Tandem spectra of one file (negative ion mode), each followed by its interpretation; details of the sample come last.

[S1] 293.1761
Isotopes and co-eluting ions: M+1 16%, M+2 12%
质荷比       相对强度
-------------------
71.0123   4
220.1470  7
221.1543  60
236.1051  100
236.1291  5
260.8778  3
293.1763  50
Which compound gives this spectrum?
Composition C17H25O4-; not identified further. Estimated probability 1.00. tR 18.3 min. Collision energy 21.5.

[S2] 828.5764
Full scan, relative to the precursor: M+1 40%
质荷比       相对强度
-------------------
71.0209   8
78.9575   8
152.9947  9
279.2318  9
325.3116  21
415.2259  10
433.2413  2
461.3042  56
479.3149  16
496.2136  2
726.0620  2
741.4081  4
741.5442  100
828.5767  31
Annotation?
Head-group and chain ions give phosphatidylserine: PS 18:2_21:0, C45H84NO10P, [M-H]-. Chain lengths come from the fragments; sn-positions and double-bond positions are open. tR 18.4 min. Collision energy 21.5.

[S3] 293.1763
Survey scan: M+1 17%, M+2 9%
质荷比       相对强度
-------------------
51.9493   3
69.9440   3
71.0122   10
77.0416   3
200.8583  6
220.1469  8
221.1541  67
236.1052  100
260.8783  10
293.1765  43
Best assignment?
C17H25O4-; most likely C17H26O4 as [M-H]-. No structure assigned. Estimated probability 0.99. tR 18.5 min. Collision energy 21.5.
Structure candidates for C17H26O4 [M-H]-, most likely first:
- CC(C)(C)C1=CC(O)(CCC(=O)O)C=C(C(C)(C)C)C1=O 0.37
- CCOC(=O)C1=CC(O)(C(C)(C)C)C(=O)C(C(C)(C)C)=C1 0.04
- (3,5-ditert-butyl-4-hydroxyphenyl) 3-hydroxypropanoate, CC(C)(C)c1cc(OC(=O)CCO)cc(C(C)(C)C)c1O 0.04
- something else 0.55

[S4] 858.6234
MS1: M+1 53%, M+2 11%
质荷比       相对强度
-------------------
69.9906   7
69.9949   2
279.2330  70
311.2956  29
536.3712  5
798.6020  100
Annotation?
PC 18:2_20:0, C46H88NO8P, [M+HCOO]-; phosphatidylcholine by its class-specific fragments. tR 18.5 min. Collision energy 21.5.

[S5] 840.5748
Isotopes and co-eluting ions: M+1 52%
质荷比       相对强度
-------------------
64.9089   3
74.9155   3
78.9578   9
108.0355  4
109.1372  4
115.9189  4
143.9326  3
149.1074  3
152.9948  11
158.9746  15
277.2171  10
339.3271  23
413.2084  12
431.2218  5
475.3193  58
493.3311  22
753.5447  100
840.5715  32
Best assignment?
PS 18:3_22:0, C46H84NO10P, [M-H]-; phosphatidylserine by its class-specific fragments. Chain lengths come from the fragments; sn-positions and double-bond positions are open. tR 18.6 min. Collision energy 21.5.

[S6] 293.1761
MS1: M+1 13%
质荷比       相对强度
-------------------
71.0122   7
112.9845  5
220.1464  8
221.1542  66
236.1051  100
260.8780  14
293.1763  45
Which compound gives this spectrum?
Composition C17H25O4-; not identified further. Estimated probability 1.00. tR 18.7 min. Collision energy 21.5.

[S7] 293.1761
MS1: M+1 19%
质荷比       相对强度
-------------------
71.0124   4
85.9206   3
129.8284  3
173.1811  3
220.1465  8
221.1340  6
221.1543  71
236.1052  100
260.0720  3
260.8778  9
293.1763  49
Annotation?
Composition C17H25O4-; not identified further. Estimated probability 1.00. tR 18.9 min. Collision energy 21.5.

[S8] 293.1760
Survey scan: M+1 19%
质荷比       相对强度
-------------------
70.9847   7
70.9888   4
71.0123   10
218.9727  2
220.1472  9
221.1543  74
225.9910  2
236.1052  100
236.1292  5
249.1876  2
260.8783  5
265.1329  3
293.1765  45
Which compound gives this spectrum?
C17H25O4-; most likely C17H26O4 as [M-H]-. No structure assigned. Estimated probability 0.99. tR 19.0 min. Collision energy 21.5.
Structure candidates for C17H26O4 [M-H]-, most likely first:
- CC(C)(C)C1=CC(O)(CCC(=O)O)C=C(C(C)(C)C)C1=O 0.37
- CCOC(=O)C1=CC(O)(C(C)(C)C)C(=O)C(C(C)(C)C)=C1 0.04
- (3,5-ditert-butyl-4-hydroxyphenyl) 3-hydroxypropanoate, CC(C)(C)c1cc(OC(=O)CCO)cc(C(C)(C)C)c1O 0.04
- something else 0.55

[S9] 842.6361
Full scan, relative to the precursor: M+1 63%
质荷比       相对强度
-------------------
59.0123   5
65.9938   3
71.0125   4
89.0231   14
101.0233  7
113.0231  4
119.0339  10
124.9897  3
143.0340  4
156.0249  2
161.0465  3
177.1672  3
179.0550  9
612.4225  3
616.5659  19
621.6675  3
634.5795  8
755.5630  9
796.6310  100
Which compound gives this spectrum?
Composition C47H88NO11-; not identified further. Class: Sphingolipids. Estimated probability 1.00. tR 19.2 min. Collision energy 21.5.

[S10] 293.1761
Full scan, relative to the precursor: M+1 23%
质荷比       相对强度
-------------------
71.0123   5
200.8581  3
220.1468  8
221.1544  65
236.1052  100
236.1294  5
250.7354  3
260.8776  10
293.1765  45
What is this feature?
C17H25O4-; most likely C17H26O4 as [M-H]-. No structure assigned. Estimated probability 0.99. tR 19.2 min. Collision energy 21.5.
Structure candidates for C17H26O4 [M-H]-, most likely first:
- CC(C)(C)C1=CC(O)(CCC(=O)O)C=C(C(C)(C)C)C1=O 0.37
- CCOC(=O)C1=CC(O)(C(C)(C)C)C(=O)C(C(C)(C)C)=C1 0.04
- (3,5-ditert-butyl-4-hydroxyphenyl) 3-hydroxypropanoate, CC(C)(C)c1cc(OC(=O)CCO)cc(C(C)(C)C)c1O 0.04
- something else 0.55

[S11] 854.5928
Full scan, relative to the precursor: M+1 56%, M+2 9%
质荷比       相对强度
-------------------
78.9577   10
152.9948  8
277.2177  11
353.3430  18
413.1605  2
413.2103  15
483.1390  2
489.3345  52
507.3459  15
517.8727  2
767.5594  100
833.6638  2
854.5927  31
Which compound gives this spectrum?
C47H85NO10P-; most likely C47H86NO10P as [M-H]-. No structure assigned. Class: Glycerophospholipids. Estimated probability 0.99. tR 19.4 min. Collision energy 21.5.

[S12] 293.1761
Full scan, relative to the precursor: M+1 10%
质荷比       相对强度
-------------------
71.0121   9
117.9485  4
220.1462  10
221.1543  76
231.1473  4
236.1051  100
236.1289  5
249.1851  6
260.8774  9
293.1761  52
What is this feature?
C17H25O4-; most likely C17H26O4 as [M-H]-. No structure assigned. Estimated probability 0.99. tR 19.4 min. Collision energy 21.5.
Structure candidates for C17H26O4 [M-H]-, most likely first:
- CC(C)(C)C1=CC(O)(CCC(=O)O)C=C(C(C)(C)C)C1=O 0.37
- CCOC(=O)C1=CC(O)(C(C)(C)C)C(=O)C(C(C)(C)C)=C1 0.04
- (3,5-ditert-butyl-4-hydroxyphenyl) 3-hydroxypropanoate, CC(C)(C)c1cc(OC(=O)CCO)cc(C(C)(C)C)c1O 0.04
- something else 0.55

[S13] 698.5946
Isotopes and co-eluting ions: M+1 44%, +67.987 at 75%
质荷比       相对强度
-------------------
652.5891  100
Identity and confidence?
Composition C41H80NO7-; not identified further. Class: Sphingolipids. Estimated probability 0.99. tR 19.5 min. Collision energy 21.5.

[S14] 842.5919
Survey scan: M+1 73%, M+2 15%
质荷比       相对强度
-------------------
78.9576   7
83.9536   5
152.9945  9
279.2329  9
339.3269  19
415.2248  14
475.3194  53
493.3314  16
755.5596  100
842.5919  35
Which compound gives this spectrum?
C46H85NO10P-; most likely C46H86NO10P as [M-H]-. No structure assigned. Class: Glycerophospholipids. Estimated probability 1.00. tR 19.6 min. Collision energy 21.5.

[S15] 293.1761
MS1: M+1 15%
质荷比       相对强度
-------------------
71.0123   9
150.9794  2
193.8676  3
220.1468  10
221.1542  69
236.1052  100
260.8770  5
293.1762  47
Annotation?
Composition C17H25O4-; not identified further. Estimated probability 1.00. tR 19.6 min. Collision energy 21.5.

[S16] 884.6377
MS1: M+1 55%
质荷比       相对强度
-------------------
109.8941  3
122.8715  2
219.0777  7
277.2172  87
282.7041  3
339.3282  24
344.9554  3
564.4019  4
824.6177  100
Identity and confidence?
phosphatidylcholine; PC 18:3_22:0; C48H90NO8P; [M+HCOO]-. tR 19.7 min. Collision energy 21.5.

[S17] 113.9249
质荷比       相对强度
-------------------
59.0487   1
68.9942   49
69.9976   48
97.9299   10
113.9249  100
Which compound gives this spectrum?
No confident match or formula. tR 19.8 min. Collision energy 21.5.

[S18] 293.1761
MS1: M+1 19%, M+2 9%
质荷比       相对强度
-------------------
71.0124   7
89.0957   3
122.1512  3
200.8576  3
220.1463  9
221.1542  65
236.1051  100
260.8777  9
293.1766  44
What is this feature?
C17H25O4-; most likely C17H26O4 as [M-H]-. No structure assigned. Estimated probability 0.99. tR 19.8 min. Collision energy 21.5.
Structure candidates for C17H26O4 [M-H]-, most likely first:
- CC(C)(C)C1=CC(O)(CCC(=O)O)C=C(C(C)(C)C)C1=O 0.37
- CCOC(=O)C1=CC(O)(C(C)(C)C)C(=O)C(C(C)(C)C)=C1 0.04
- (3,5-ditert-butyl-4-hydroxyphenyl) 3-hydroxypropanoate, CC(C)(C)c1cc(OC(=O)CCO)cc(C(C)(C)C)c1O 0.04
- something else 0.55

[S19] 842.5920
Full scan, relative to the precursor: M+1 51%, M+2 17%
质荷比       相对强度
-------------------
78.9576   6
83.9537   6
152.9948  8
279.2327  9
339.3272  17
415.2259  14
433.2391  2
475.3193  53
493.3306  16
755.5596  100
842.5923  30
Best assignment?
C46H85NO10P-; most likely C46H86NO10P as [M-H]-. No structure assigned. Class: Glycerophospholipids. Estimated probability 1.00. tR 19.9 min. Collision energy 21.5.

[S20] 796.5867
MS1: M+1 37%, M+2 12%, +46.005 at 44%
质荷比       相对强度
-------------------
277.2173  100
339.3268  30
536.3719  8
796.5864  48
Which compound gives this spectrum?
phosphatidylethanolamine; PE 18:3_22:0; C45H84NO8P; [M-H]-. tR 20.1 min. Collision energy 21.5.

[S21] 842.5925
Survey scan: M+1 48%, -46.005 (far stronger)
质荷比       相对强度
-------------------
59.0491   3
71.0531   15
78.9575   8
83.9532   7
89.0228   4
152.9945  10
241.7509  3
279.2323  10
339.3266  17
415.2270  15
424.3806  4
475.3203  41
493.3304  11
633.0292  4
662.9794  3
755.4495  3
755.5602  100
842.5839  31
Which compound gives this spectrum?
Composition C46H85NO10P-; not identified further. Class: Glycerophospholipids. Estimated probability 1.00. tR 20.1 min. Collision energy 21.5.

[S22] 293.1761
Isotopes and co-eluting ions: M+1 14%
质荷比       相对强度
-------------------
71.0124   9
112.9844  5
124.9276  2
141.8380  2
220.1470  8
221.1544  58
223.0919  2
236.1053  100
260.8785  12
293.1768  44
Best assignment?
C17H25O4-; most likely C17H26O4 as [M-H]-. No structure assigned. Estimated probability 0.99. tR 20.2 min. Collision energy 21.5.
Structure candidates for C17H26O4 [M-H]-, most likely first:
- CC(C)(C)C1=CC(O)(CCC(=O)O)C=C(C(C)(C)C)C1=O 0.37
- CCOC(=O)C1=CC(O)(C(C)(C)C)C(=O)C(C(C)(C)C)=C1 0.04
- (3,5-ditert-butyl-4-hydroxyphenyl) 3-hydroxypropanoate, CC(C)(C)c1cc(OC(=O)CCO)cc(C(C)(C)C)c1O 0.04
- something else 0.55

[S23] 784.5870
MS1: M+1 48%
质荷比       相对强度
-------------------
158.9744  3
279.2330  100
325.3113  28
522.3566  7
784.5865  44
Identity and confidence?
Level 3: PE 18:2_21:0 | C44H84NO8P | [M-H]-. tR 20.3 min. Collision energy 21.5.

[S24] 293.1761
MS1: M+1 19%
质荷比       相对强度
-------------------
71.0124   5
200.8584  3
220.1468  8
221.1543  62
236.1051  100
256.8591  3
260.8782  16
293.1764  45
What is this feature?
Composition C17H25O4-; not identified further. Estimated probability 1.00. tR 20.4 min. Collision energy 21.5.

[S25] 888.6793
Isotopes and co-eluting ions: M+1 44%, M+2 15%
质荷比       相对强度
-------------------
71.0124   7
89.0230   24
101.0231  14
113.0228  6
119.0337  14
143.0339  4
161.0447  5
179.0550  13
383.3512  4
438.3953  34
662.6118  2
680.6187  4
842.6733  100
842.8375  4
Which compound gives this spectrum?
Composition C49H94NO12-; not identified further. Class: Sphingolipids. Estimated probability 0.99. tR 20.4 min. Collision energy 21.5.

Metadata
Species: Solanum lycopersicum
MS platform: Thermo Q Exactive Plus Orbitrap
Run details: strain: Moneymaker; material: roots; extract: isopropanol/chloroform/methanol lipid extraction; method: C30 reversed phase, negative mode; treatment: hypoxia (48 h waterlogging); chromatography: Reversed phase; Thermo Accucore C30 (150 x 2.1mm,2.6um)
Project: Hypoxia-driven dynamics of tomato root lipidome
